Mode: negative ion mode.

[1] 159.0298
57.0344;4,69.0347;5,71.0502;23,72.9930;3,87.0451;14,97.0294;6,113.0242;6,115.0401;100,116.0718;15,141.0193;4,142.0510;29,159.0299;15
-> The ion is C6H7O5-. (p = 1.00). Energy setting: 27.5.
Annotated peaks: 69.0347 = C4H5O- (C2H2O4 lost); 71.0502 = C4H7O- (C2O4 lost); 87.0451 = C4H7O2- (C2O3 lost); 97.0294 = C5H5O2- (CH2O3 lost); 113.0242 = C5H5O3- (CH2O2 lost); 115.0401 = C5H7O3- (CO2 lost); 141.0193 = C6H5O4- (H2O lost); 159.0299 = precursor

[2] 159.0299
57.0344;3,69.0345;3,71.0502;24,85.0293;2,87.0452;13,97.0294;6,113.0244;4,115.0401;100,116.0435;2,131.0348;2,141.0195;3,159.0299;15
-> The ion is C6H7O5-. (p = 1.00). Energy setting: 27.5.
Annotated peaks: 71.0502 = C4H7O- (C2O4 lost); 87.0452 = C4H7O2- (C2O3 lost); 97.0294 = C5H5O2- (CH2O3 lost); 113.0244 = C5H5O3- (CH2O2 lost); 115.0401 = C5H7O3- (CO2 lost); 159.0299 = precursor

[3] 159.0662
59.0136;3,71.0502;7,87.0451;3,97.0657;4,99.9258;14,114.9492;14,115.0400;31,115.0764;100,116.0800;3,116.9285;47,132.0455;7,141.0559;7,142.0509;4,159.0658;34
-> C7H11O4-; most likely C7H12O4 as [M-H]-. No structure assigned. (p = 0.94). Energy setting: 27.5.
Annotated peaks: 71.0502 = C4H7O- (C3H4O3 lost); 115.0400 = C5H7O3- (C2H4O lost); 115.0764 = C6H11O2- (CO2 lost); 141.0559 = C7H9O3- (H2O lost); 159.0658 = precursor

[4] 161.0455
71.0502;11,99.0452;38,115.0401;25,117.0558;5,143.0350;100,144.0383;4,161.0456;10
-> The ion is C6H9O5-. (p = 1.00). Energy setting: 27.5.
Annotated peaks: 71.0502 = C4H7O- (C2H2O4 lost); 99.0452 = C5H7O2- (CH2O3 lost); 115.0401 = C5H7O3- (CH2O2 lost); 117.0558 = C5H9O3- (CO2 lost); 143.0350 = C6H7O4- (H2O lost); 161.0456 = precursor

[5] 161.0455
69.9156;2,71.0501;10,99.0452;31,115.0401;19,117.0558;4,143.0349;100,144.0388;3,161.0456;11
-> The ion is C6H9O5-. Likely class: Fatty Acyls. (p = 1.00). Energy setting: 27.5.
Annotated peaks: 71.0501 = C4H7O- (C2H2O4 lost); 99.0452 = C5H7O2- (CH2O3 lost); 115.0401 = C5H7O3- (CH2O2 lost); 117.0558 = C5H9O3- (CO2 lost); 143.0349 = C6H7O4- (H2O lost); 161.0456 = precursor

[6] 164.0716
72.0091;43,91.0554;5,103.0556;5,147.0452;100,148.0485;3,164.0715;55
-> [M-H]- of C9H11NO2: Phenylalanine, NC(Cc1ccccc1)C(=O)O. (p = 0.97). Energy setting: 27.5.
Chance of each structure for C9H11NO2 [M-H]-: Phenylalanine, NC(Cc1ccccc1)C(=O)O, p=97%; none of these, p=3%
Annotated peaks: 72.0091 = C2H2NO2- (C7H8 lost); 91.0554 = C7H7- (*Cc1ccccc1); 103.0556 = C8H7- (CH3NO2 lost); 147.0452 = C9H7O2- (NH3 lost); 164.0715 = precursor

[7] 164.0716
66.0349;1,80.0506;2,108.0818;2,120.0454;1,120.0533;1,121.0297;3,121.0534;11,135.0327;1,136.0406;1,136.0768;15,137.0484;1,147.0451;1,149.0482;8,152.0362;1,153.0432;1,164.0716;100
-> C9H10NO2-; most likely C9H11NO2 as [M-H]-. No structure assigned. (p = 0.97). Energy setting: 27.5.
Annotated peaks: 80.0506 = C5H6N- (C4H4O2 lost); 108.0818 = C7H10N- (C2O2 lost); 120.0454 = C7H6NO- (C2H4O lost); 121.0297 = C7H5O2- (C2H5N lost); 121.0534 = C7H7NO-•; 136.0406 = C7H6NO2- (C2H4 lost); 136.0768 = C8H10NO- (CO lost); 147.0451 = C9H7O2- (NH3 lost); 149.0482 = C8H7NO2-•; 164.0716 = precursor

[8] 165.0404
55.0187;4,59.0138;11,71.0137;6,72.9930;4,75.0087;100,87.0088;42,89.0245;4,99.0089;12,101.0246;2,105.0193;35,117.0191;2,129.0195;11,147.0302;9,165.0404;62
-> The ion is C5H9O6-. (p = 1.00). Energy setting: 27.5.
Annotated peaks: 59.0138 = C2H3O2-; 71.0137 = C3H3O2- (C2H6O4 lost); 75.0087 = C2H3O3- (C3H6O3 lost); 87.0088 = C3H3O3- (C2H6O3 lost); 99.0089 = C4H3O3- (CH6O3 lost); 105.0193 = C3H5O4- (C2H4O2 lost); 129.0195 = C5H5O4- (2 H2O lost); 147.0302 = C5H7O5- (H2O lost); 165.0404 = precursor

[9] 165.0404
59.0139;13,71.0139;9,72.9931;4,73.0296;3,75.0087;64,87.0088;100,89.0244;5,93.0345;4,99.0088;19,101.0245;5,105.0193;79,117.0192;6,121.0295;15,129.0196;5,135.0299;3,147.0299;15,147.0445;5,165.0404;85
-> The ion is C5H9O6-. (p = 1.00). Energy setting: 27.5.
Annotated peaks: 59.0139 = C2H3O2-; 71.0139 = C3H3O2- (C2H6O4 lost); 72.9931 = C2HO3- (C3H8O3 lost); 75.0087 = C2H3O3- (C3H6O3 lost); 87.0088 = C3H3O3- (C2H6O3 lost); 89.0244 = C3H5O3- (C2H4O3 lost); 99.0088 = C4H3O3- (CH6O3 lost); 101.0245 = C4H5O3- (CH2O2 + H2O lost); 105.0193 = C3H5O4- (C2H4O2 lost); 117.0192 = C4H5O4- (CH4O2 lost); 129.0196 = C5H5O4- (2 H2O lost); 147.0299 = C5H7O5- (H2O lost); 165.0404 = precursor

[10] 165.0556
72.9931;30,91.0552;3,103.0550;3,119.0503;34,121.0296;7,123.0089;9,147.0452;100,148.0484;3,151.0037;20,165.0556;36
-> Neutral formula C9H10O3 ([M-H]-); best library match 3-phenyllactic acid, SMILES O=C(O)C(O)Cc1ccccc1. Ambiguous: Tropic acid (O=C(O)C(CO)c1ccccc1) fits too. Energy setting: 27.5.
Annotated peaks: 72.9931 = C2HO3- (C7H8 lost); 91.0552 = C7H7- (C2H2O3 lost); 103.0550 = C8H7- (CH2O3 lost); 119.0503 = C8H7O- (CH2O2 lost); 147.0452 = C9H7O2- (H2O lost); 165.0556 = precursor

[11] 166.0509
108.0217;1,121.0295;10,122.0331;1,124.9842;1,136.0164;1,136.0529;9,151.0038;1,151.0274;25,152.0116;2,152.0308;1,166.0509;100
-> C8H8NO3-; most likely C8H9NO3 as [M-H]-. No structure assigned. (p = 1.00). Energy setting: 27.5.
Chance of each structure for C8H9NO3 [M-H]-: 4-ethyl-2-nitrophenol, CCc1ccc(O)c([N+](=O)[O-])c1, p=16%; none of these, p=84%
Annotated peaks: 121.0295 = C7H5O2- (CH3NO lost); 151.0274 = C7H5NO3-•; 166.0509 = precursor

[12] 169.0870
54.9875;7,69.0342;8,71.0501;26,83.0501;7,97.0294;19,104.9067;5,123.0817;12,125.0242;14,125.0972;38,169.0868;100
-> The ion is C9H13O3-. (p = 1.00). Energy setting: 27.5.
Annotated peaks: 69.0342 = C4H5O-; 71.0501 = C4H7O- (C5H6O2 lost); 83.0501 = C5H7O- (C4H6O2 lost); 97.0294 = C5H5O2- (C4H8O lost); 123.0817 = C8H11O- (CH2O2 lost); 125.0242 = C6H5O3- (C3H8 lost); 125.0972 = C8H13O- (CO2 lost); 169.0868 = precursor

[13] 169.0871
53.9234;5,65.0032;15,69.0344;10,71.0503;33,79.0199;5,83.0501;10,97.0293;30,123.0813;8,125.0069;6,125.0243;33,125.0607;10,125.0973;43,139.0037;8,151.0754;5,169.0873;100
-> The ion is C9H13O3-. (p = 1.00). Energy setting: 27.5.
Annotated peaks: 65.0032 = C4HO-; 69.0344 = C4H5O-; 71.0503 = C4H7O- (C5H6O2 lost); 79.0199 = C5H3O- (C4H10O2 lost); 83.0501 = C5H7O- (C4H6O2 lost); 97.0293 = C5H5O2- (C4H8O lost); 123.0813 = C8H11O- (CH2O2 lost); 125.0243 = C6H5O3- (C3H8 lost); 125.0607 = C7H9O2- (C2H4O lost); 125.0973 = C8H13O- (CO2 lost); 169.0873 = precursor

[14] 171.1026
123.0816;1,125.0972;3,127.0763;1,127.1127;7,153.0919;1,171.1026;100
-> The ion is C9H15O3-. (p = 1.00). Energy setting: 27.5.
Annotated peaks: 123.0816 = C8H11O- (CH4O2 lost); 125.0972 = C8H13O- (CH2O2 lost); 127.0763 = C7H11O2- (C2H4O lost); 127.1127 = C8H15O- (CO2 lost); 153.0919 = C9H13O2- (H2O lost); 171.1026 = precursor

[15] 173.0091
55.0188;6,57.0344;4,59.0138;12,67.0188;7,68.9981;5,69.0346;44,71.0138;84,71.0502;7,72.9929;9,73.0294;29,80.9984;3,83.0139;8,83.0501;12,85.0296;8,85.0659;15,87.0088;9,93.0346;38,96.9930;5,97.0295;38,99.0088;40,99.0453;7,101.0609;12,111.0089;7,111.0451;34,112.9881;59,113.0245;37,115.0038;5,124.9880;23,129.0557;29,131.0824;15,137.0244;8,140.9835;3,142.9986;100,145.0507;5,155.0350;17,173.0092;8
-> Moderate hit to Dehydroascorbic acid, O=C1OC(C(O)CO)C(=O)C1=O; C6H6O6 as [M-H]-. The formula is firmer than the structure. Energy setting: 27.5.
Annotated peaks: 55.0188 = C3H3O-; 57.0344 = C3H5O-; 59.0138 = C2H3O2-; 67.0188 = C4H3O-; 68.9981 = C3HO2-; 71.0138 = C3H3O2-; 72.9929 = C2HO3-; 73.0294 = C3H5O2- (C3O4 lost); 80.9984 = C4HO2- (C2H4O4 lost); 83.0139 = C4H3O2- (C2H2O4 lost); 85.0296 = C4H5O2- (C2O4 lost); 87.0088 = C3H3O3- (C3H2O3 lost); 96.9930 = C4HO3- (C2H4O3 lost); 99.0088 = C4H3O3- (C2H2O3 lost); 111.0089 = C5H3O3- (CH2O3 lost); 112.9881 = C4HO4- (C2H4O2 lost); 115.0038 = C4H3O4- (C2H2O2 lost); 142.9986 = C5H3O5- (CH2O lost); 173.0092 = precursor

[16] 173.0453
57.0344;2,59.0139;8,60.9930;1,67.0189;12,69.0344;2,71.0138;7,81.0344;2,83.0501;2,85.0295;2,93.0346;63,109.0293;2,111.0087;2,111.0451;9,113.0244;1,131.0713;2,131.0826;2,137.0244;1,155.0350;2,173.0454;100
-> [M-H]- of C7H10O5. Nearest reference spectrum shikimic acid, O=C(O)C1=CC(O)C(O)C(O)C1; the fit is partial, so an isomer is as likely. Energy setting: 27.5.
Annotated peaks: 71.0138 = C3H3O2-; 81.0344 = C5H5O- (C2H4O4 lost); 83.0501 = C5H7O- (C2H2O4 lost); 93.0346 = C6H5O- (CH4O4 lost); 109.0293 = C6H5O2- (CH2O2 + H2O lost); 111.0451 = C6H7O2- (CH2O3 lost); 137.0244 = C7H5O3- (2 H2O lost); 173.0454 = precursor

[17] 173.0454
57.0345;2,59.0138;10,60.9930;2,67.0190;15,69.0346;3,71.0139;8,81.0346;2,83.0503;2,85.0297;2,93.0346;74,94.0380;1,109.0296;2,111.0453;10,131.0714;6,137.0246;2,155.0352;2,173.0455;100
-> Formula C7H10O5, ion [M-H]-. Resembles shikimic acid (C1=C(C(=O)O)CC(O)C(O)C1O) but not peak for peak; possibly an isomer. Energy setting: 27.5.
Annotated peaks: 57.0345 = C3H5O-; 59.0138 = C2H3O2-; 69.0346 = C4H5O-; 71.0139 = C3H3O2-; 81.0346 = C5H5O- (C2H4O4 lost); 83.0503 = C5H7O- (C2H2O4 lost); 85.0297 = C4H5O2- (C3H4O3 lost); 93.0346 = C6H5O- (CH4O4 lost); 111.0453 = C6H7O2- (CH2O3 lost); 137.0246 = C7H5O3- (2 H2O lost); 173.0455 = precursor

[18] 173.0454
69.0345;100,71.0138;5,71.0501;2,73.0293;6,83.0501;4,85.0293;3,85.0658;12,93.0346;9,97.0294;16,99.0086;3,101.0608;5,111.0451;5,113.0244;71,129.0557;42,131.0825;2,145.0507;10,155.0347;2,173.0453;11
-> The ion is C7H9O5-. (p = 1.00). Energy setting: 27.5.
Annotated peaks: 69.0345 = C4H5O-; 71.0138 = C3H3O2-; 73.0293 = C3H5O2-; 85.0658 = C5H9O- (C2O4 lost); 93.0346 = C6H5O- (CH4O4 lost); 97.0294 = C5H5O2- (C2H4O3 lost); 101.0608 = C5H9O2- (C2O3 lost); 111.0451 = C6H7O2- (CH2O3 lost); 113.0244 = C5H5O3- (C2H4O2 lost); 129.0557 = C6H9O3- (CO2 lost); 145.0507 = C6H9O4- (CO lost); 173.0453 = precursor

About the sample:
Species named by the depositors: Stemona japonica
Mass spectrometer: Q Exactive
Dataset: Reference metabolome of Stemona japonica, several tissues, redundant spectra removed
